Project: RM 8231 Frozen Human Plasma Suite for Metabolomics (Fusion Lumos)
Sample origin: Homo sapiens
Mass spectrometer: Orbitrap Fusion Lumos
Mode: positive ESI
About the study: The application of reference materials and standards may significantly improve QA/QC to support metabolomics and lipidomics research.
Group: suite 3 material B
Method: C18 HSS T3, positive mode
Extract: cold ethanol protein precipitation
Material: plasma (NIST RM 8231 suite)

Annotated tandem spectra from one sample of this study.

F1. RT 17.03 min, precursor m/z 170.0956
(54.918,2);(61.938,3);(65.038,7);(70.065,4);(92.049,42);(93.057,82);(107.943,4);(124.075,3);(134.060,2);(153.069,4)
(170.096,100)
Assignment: The ion is C12H12N+. Class: Benzene and substituted derivatives.
Peak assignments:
m/z 170.096 C12H12N+ precursor
m/z 153.069 C12H9+
m/z 93.057 C6H7N+•
m/z 92.049 C6H6N+
m/z 70.065 C4H8N+
m/z 65.038 C5H5+

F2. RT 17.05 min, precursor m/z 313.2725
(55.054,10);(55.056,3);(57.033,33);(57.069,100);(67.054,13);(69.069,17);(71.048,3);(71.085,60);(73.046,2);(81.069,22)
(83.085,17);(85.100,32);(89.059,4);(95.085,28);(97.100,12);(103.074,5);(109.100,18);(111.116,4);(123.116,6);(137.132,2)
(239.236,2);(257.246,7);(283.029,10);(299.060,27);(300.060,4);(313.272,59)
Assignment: The ion is C19H37O3+. Class: Glycerolipids. Possibly formed in the source.
Peak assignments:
m/z 313.272 C19H37O3+ precursor
m/z 257.246 C16H33O2+
m/z 123.116 C9H15+
m/z 109.100 C8H13+
m/z 103.074 C5H11O2+
m/z 97.100 C7H13+
m/z 95.085 C7H11+
m/z 85.100 C6H13+
m/z 83.085 C6H11+
m/z 81.069 C6H9+
m/z 71.085 C5H11+
m/z 69.069 C5H9+
m/z 67.054 C5H7+
m/z 57.069 C4H9+
m/z 57.033 C3H5O+
m/z 55.054 C4H7+

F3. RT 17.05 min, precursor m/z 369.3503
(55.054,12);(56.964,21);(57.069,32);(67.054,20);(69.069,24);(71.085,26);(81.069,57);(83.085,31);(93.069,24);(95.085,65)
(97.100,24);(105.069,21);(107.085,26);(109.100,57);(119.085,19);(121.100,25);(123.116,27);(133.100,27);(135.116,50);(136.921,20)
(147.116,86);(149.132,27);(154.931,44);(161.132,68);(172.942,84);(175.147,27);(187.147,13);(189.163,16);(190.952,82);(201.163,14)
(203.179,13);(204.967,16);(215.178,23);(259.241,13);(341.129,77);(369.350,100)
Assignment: The ion is C27H45+. Class: Steroids and steroid derivatives.
Peak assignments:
m/z 369.350 C27H45+ precursor
m/z 259.241 C19H31+
m/z 215.178 C16H23+
m/z 203.179 C15H23+
m/z 201.163 C15H21+
m/z 189.163 C14H21+
m/z 187.147 C14H19+
m/z 175.147 C13H19+
m/z 161.132 C12H17+
m/z 149.132 C11H17+
m/z 147.116 C11H15+
m/z 135.116 C10H15+
m/z 133.100 C10H13+
m/z 123.116 C9H15+
m/z 121.100 C9H13+
m/z 119.085 C9H11+
m/z 109.100 C8H13+
m/z 107.085 C8H11+
m/z 105.069 C8H9+
m/z 97.100 C7H13+
m/z 95.085 C7H11+
m/z 93.069 C7H9+
m/z 83.085 C6H11+
m/z 81.069 C6H9+
m/z 71.085 C5H11+
m/z 69.069 C5H9+
m/z 67.054 C5H7+
m/z 57.069 C4H9+
m/z 55.054 C4H7+
